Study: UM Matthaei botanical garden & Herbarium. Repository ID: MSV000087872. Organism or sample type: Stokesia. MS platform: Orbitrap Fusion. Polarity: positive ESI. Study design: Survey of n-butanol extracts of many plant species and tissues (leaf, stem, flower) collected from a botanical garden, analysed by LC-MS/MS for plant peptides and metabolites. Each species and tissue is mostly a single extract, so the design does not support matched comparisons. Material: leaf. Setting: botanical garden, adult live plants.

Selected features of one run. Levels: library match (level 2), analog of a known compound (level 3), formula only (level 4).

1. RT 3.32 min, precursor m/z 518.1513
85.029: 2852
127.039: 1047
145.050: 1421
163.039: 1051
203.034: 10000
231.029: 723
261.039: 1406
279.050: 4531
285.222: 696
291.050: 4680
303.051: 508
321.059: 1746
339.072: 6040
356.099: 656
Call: Ion C21H28NO14+, likely [M+NH4]+ of C21H24O14; structure open. Estimated probability 0.98.
Fragment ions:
  356.099 C15H18NO9+
  339.072 C15H15O9+
  321.059 C15H13O8+
  291.050 C14H11O7+
  279.050 C13H11O7+
  261.039 C13H9O6+
  231.029 C12H7O5+
  203.034 C11H7O4+
  163.039 C9H7O3+
  145.050 C6H9O4+
  127.039 C6H7O3+
  85.029 C4H5O2+

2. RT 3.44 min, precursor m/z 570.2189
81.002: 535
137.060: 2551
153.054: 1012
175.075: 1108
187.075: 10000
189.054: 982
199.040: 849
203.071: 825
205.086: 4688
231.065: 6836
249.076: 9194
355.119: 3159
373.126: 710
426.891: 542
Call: Ion C26H36NO13+, likely [M+NH4]+ of C26H32O13; structure open. Estimated probability 0.98.
Fragment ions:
  249.076 C13H13O5+
  231.065 C13H11O4+
  205.086 C12H13O3+
  203.071 C12H11O3+
  199.040 C12H7O3+
  189.054 C11H9O3+
  187.075 C12H11O2+
  175.075 C11H11O2+
  153.054 C8H9O3+
  137.060 C8H9O2+

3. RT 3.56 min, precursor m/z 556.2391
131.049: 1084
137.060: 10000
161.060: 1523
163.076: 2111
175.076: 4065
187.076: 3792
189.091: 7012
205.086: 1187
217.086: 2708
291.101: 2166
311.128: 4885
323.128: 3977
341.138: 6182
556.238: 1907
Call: C26H34O12, [M+NH4]+, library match (level 2). SMILES COc1cc(C(O)C2COC(c3ccc(OC4OC(CO)C(O)C(O)C4O)c(OC)c3)C2CO)ccc1O A positional isomer or stereoisomer could give the same spectrum.
Fragment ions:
  556.238 precursor
  291.101 C19H15O3+
  217.086 C13H13O3+
  205.086 C12H13O3+
  189.091 C12H13O2+
  187.076 C12H11O2+
  175.076 C11H11O2+
  163.076 C10H11O2+
  137.060 C8H9O2+

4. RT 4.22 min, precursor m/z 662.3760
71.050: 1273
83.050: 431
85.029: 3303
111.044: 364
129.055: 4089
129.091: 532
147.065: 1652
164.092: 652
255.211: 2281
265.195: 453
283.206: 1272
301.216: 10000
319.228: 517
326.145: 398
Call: Ion C32H56NO13+, likely [M+NH4]+ of C32H52O13; structure open. Estimated probability 0.96.
Fragment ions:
  319.228 C20H31O3+
  301.216 C20H29O2+
  283.206 C20H27O+
  265.195 C20H25+
  255.211 C19H27+
  164.092 C6H14NO4+
  147.065 C6H11O4+
  129.091 C7H13O2+
  129.055 C6H9O3+
  85.029 C4H5O2+
  83.050 C5H7O+
  71.050 C4H7O+

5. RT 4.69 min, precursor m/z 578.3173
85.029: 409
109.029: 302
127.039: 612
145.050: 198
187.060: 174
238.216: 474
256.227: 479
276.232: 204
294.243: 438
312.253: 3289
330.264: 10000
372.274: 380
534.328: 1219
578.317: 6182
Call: Tentative composition C27H48NO12+. Estimated probability 0.51.
Fragment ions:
  578.317 precursor
  534.328 C26H48NO10+ (CO2 lost)
  330.264 C18H36NO4+
  312.253 C18H34NO3+
  294.243 C18H32NO2+
  256.227 C15H30NO2+
  238.216 C15H28NO+
  127.039 C6H7O3+
  85.029 C4H5O2+

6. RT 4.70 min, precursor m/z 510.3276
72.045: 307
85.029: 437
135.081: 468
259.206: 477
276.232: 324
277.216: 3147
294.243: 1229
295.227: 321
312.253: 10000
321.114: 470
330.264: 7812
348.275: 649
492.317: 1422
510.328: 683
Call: Ion C24H48NO10+, likely [M+H]+ of C24H47NO10; structure open. Estimated probability 0.98.
Fragment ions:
  510.328 precursor
  492.317 C24H46NO9+ (H2O lost)
  348.275 C18H38NO5+
  330.264 C18H36NO4+
  312.253 C18H34NO3+
  277.216 C18H29O2+
  259.206 C18H27O+
  135.081 C9H11O+
  85.029 C4H5O2+

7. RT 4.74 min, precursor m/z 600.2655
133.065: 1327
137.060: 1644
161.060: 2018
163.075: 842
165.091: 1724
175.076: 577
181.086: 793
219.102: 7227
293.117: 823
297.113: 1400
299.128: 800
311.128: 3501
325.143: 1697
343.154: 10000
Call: Ion C28H42NO13+, likely [M+NH4]+ of C28H38O13; structure open. Estimated probability 0.99.
Fragment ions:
  343.154 C20H23O5+
  325.143 C20H21O4+
  311.128 C19H19O4+
  299.128 C18H19O4+
  297.113 C18H17O4+
  293.117 C19H17O3+
  219.102 C13H15O3+
  181.086 C10H13O3+
  175.076 C11H11O2+
  165.091 C10H13O2+
  163.075 C10H11O2+
  161.060 C10H9O2+
  137.060 C8H9O2+
  133.065 C9H9O+

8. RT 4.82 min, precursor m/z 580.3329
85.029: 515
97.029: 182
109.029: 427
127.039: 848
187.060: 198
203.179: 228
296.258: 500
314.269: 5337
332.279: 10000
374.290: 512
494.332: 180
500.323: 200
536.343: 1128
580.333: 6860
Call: Ion C27H50NO12+, likely [M+H]+ of C27H49NO12; structure open. Likely class: Fatty Acyls. Estimated probability 0.93.
Fragment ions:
  580.333 precursor
  536.343 C26H50NO10+ (CO2 lost)
  374.290 C20H40NO5+
  332.279 C18H38NO4+
  314.269 C18H36NO3+
  296.258 C18H34NO2+
  127.039 C6H7O3+
  109.029 C6H5O2+
  85.029 C4H5O2+

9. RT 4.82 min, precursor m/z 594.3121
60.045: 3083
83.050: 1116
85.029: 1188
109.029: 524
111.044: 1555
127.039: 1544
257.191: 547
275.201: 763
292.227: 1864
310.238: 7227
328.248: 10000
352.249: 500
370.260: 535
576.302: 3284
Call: Ion C27H48NO13+, likely [M+H]+ of C27H47NO13; structure open. Estimated probability 0.95.
Fragment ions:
  576.302 C27H46NO12+ (H2O lost)
  370.260 C20H36NO5+
  352.249 C20H34NO4+
  328.248 C18H34NO4+
  310.238 C18H32NO3+
  292.227 C18H30NO2+
  275.201 C18H27O2+
  257.191 C18H25O+
  127.039 C6H7O3+
  111.044 C6H7O2+
  109.029 C6H5O2+
  85.029 C4H5O2+
  83.050 C5H7O+
  60.045 C2H6NO+

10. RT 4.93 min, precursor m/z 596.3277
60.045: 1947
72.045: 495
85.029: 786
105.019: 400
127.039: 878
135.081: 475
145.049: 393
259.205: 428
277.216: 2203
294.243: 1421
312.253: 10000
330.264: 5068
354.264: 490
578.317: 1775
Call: Ion formula C27H50NO13+; adduct and structure open. Estimated probability 0.99.
Fragment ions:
  578.317 C27H48NO12+ (H2O lost)
  354.264 C20H36NO4+
  330.264 C18H36NO4+
  312.253 C18H34NO3+
  294.243 C18H32NO2+
  277.216 C18H29O2+
  259.205 C18H27O+
  135.081 C9H11O+
  127.039 C6H7O3+
  105.019 C3H5O4+
  85.029 C4H5O2+
  72.045 C3H6NO+
  60.045 C2H6NO+

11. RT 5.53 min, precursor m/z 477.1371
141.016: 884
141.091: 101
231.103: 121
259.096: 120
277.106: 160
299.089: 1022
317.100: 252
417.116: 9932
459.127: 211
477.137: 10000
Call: Ion C21H26NaO11+, likely [M+Na]+ of C21H26O11; structure open. Likely class: Carboxylic acids and derivatives. Estimated probability 0.97.
Fragment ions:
  477.137 precursor
  417.116 C19H22NaO9+ (C2H4O2 lost)
  299.089 C15H16NaO5+
  141.016 C4H6NaO4+

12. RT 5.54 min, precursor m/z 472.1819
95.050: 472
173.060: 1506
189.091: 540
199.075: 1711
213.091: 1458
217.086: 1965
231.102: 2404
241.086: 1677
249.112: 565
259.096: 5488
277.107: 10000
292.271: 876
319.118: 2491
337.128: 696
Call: Ion C21H30NO11+, likely [M+NH4]+ of C21H26O11; structure open. Likely class: Carboxylic acids and derivatives. Estimated probability 0.98.
Fragment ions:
  337.128 C17H21O7+
  319.118 C17H19O6+
  277.107 C15H17O5+
  259.096 C15H15O4+
  249.112 C14H17O4+
  241.086 C15H13O3+
  231.102 C14H15O3+
  217.086 C13H13O3+
  213.091 C14H13O2+
  199.075 C13H11O2+
  189.091 C12H13O2+
  173.060 C11H9O2+
  95.050 C6H7O+

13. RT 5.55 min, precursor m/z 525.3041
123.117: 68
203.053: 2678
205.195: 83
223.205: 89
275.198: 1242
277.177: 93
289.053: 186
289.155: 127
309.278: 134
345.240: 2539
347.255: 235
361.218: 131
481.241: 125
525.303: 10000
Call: Ion C26H46NaO9+, likely [M+Na]+ of C26H46O9; structure open. Likely class: Prenol lipids. Estimated probability 0.98.
Fragment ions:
  525.303 precursor
  481.241 C23H38NaO9+ (C3H8 lost)
  347.255 C20H36NaO3+
  345.240 C20H34NaO3+
  289.053 C9H14NaO9+
  275.198 C16H28NaO2+
  203.053 C6H12NaO6+

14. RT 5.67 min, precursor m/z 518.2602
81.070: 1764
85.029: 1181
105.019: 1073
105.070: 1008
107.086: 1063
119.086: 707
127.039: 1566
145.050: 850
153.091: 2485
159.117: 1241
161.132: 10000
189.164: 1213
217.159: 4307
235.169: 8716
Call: Ion C24H40NO11+, likely [M+NH4]+ of C24H36O11; structure open. Estimated probability 0.98.
Fragment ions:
  235.169 C15H23O2+
  217.159 C15H21O+
  189.164 C14H21+
  161.132 C12H17+
  159.117 C12H15+
  153.091 C9H13O2+
  145.050 C6H9O4+
  127.039 C6H7O3+
  119.086 C9H11+
  107.086 C8H11+
  105.070 C8H9+
  105.019 C3H5O4+
  85.029 C4H5O2+
  81.070 C6H9+

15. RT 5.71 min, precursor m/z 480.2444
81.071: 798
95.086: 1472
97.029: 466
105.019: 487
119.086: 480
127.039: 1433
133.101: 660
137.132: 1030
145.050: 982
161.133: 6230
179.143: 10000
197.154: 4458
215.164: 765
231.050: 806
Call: Ion C21H38NO11+, likely [M+NH4]+ of C21H34O11; structure open. Estimated probability 0.90.
Fragment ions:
  231.050 C9H11O7+
  215.164 C12H23O3+
  197.154 C12H21O2+
  179.143 C12H19O+
  161.133 C12H17+
  145.050 C6H9O4+
  137.132 C10H17+
  133.101 C10H13+
  127.039 C6H7O3+
  119.086 C9H11+
  105.019 C3H5O4+
  97.029 C5H5O2+
  95.086 C7H11+
  81.071 C6H9+

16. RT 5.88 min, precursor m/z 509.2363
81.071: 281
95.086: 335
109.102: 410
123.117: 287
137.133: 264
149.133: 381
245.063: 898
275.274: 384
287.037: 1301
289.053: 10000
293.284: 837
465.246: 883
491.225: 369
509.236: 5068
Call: Ion C24H38NaO10+, likely [M+Na]+ of C24H38O10; structure open. Estimated probability 0.96.
Fragment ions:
  509.236 precursor
  465.246 C23H38NaO8+ (CO2 lost)
  293.284 C20H37O+
  289.053 C9H14NaO9+
  287.037 C9H12NaO9+
  245.063 C8H14NaO7+
  109.102 C8H13+

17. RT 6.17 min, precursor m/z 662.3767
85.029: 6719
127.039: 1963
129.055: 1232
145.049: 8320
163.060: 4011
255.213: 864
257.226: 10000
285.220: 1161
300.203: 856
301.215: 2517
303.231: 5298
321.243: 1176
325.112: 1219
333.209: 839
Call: Ion C32H56NO13+, likely [M+NH4]+ of C32H52O13; structure open. Likely class: Prenol lipids. Estimated probability 0.97.
Fragment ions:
  325.112 C12H21O10+
  321.243 C20H33O3+
  303.231 C20H31O2+
  301.215 C20H29O2+
  285.220 C20H29O+
  257.226 C19H29+
  163.060 C6H11O5+
  145.049 C6H9O4+
  129.055 C6H9O3+
  127.039 C6H7O3+
  85.029 C4H5O2+

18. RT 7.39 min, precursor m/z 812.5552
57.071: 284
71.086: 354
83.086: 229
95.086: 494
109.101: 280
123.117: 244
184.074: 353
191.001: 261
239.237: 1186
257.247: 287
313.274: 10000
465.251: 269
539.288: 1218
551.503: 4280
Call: Lipid: SQDG 16:0_16:0 (C41H78O12S, [M+NH4]+).
Fragment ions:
  551.503 C35H67O4+
  539.288 C25H47O10S+
  313.274 C19H37O3+
  239.237 C16H31O+
  95.086 C7H11+

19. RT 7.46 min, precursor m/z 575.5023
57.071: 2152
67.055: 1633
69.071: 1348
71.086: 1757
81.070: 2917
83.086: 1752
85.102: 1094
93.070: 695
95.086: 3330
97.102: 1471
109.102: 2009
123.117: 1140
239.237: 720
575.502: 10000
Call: Ion C37H67O4+, likely [M+H-H2O]+ of C37H68O5; structure open. Estimated probability 0.95.
Fragment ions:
  575.502 precursor
  239.237 C16H31O+
  123.117 C9H15+
  109.102 C8H13+
  97.102 C7H13+
  95.086 C7H11+
  93.070 C7H9+
  85.102 C6H13+
  83.086 C6H11+
  81.070 C6H9+
  71.086 C5H11+
  69.071 C5H9+
  67.055 C5H7+
  57.071 C4H9+

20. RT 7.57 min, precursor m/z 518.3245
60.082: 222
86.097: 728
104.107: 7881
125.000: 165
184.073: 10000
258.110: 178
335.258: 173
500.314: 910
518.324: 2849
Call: lysophosphatidylcholine; LPC 18:3; C26H48NO7P; [M+H]+.
Fragment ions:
  518.324 precursor
  500.314 C26H47NO6P+ (H2O lost)
  184.073 C5H15NO4P+
  104.107 C5H14NO+
  86.097 C5H12N+

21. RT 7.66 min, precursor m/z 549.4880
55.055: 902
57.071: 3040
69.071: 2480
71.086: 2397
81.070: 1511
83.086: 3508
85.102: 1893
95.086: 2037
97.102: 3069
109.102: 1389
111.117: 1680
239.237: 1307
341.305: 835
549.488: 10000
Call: Ion formula C35H65O4+; adduct and structure open. Estimated probability 0.97.
Fragment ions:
  549.488 precursor
  341.305 C21H41O3+
  239.237 C16H31O+
  111.117 C8H15+
  109.102 C8H13+
  97.102 C7H13+
  95.086 C7H11+
  85.102 C6H13+
  83.086 C6H11+
  81.070 C6H9+
  71.086 C5H11+
  69.071 C5H9+
  57.071 C4H9+
  55.055 C4H7+

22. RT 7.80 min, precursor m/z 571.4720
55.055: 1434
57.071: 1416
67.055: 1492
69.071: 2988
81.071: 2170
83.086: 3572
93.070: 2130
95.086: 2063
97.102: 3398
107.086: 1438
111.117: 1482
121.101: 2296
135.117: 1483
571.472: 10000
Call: Ion formula C37H63O4+; adduct and structure open. Likely class: Glycerolipids. Estimated probability 0.99.
Fragment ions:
  571.472 precursor
  135.117 C10H15+
  121.101 C9H13+
  111.117 C8H15+
  107.086 C8H11+
  97.102 C7H13+
  95.086 C7H11+
  93.070 C7H9+
  83.086 C6H11+
  81.071 C6H9+
  69.071 C5H9+
  67.055 C5H7+
  57.071 C4H9+
  55.055 C4H7+

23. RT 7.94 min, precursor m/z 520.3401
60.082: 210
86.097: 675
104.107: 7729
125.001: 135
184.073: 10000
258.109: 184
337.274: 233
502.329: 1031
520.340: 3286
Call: LPC 18:2, C26H50NO7P, [M+H]+; lysophosphatidylcholine by its class-specific fragments.
Fragment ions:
  520.340 precursor
  502.329 C26H49NO6P+ (H2O lost)
  184.073 C5H15NO4P+
  104.107 C5H14NO+
  86.097 C5H12N+

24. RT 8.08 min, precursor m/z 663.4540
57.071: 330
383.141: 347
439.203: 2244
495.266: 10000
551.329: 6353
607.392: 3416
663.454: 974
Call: Level 2: Tris(2,4-di-tert-butylphenyl)phosphate | C42H63O4P | [M+H]+ | CC(C)(C)c1ccc(OP(=O)(Oc2ccc(C(C)(C)C)cc2C(C)(C)C)Oc2ccc(C(C)(C)C)cc2C(C)(C)C)c(C(C)(C)C)c1. (Organic acids and derivatives > Organic phosphoric acids and derivatives).
Fragment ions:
  663.454 precursor
  607.392 C38H56O4P+ (C4H8 lost)
  551.329 C34H48O4P+
  495.266 C30H40O4P+
  439.203 C26H32O4P+
  383.141 C22H24O4P+

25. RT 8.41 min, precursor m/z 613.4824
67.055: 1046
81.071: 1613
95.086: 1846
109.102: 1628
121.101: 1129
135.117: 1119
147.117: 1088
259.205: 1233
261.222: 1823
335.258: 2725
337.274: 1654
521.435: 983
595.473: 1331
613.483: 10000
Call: Ion formula C39H65O5+; adduct and structure open. Likely class: Glycerolipids. Estimated probability 1.00.
Fragment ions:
  613.483 precursor
  595.473 C39H63O4+ (H2O lost)
  521.435 C36H57O2+ (C3H8O3 lost)
  337.274 C21H37O3+
  335.258 C21H35O3+
  261.222 C18H29O+
  259.205 C18H27O+
  147.117 C11H15+
  135.117 C10H15+
  121.101 C9H13+
  109.102 C8H13+
  95.086 C7H11+
  81.071 C6H9+
  67.055 C5H7+

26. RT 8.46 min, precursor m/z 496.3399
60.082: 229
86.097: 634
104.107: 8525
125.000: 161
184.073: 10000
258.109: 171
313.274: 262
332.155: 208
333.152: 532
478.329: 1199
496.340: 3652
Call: Fragments are those of a lysophosphatidylcholine. Mass fits LPC 16:0, C24H50NO7P, as [M+H]+. The spectrum gives chain length, not branching or attachment site.
Fragment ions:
  496.340 precursor
  478.329 C24H49NO6P+ (H2O lost)
  184.073 C5H15NO4P+
  104.107 C5H14NO+
  86.097 C5H12N+
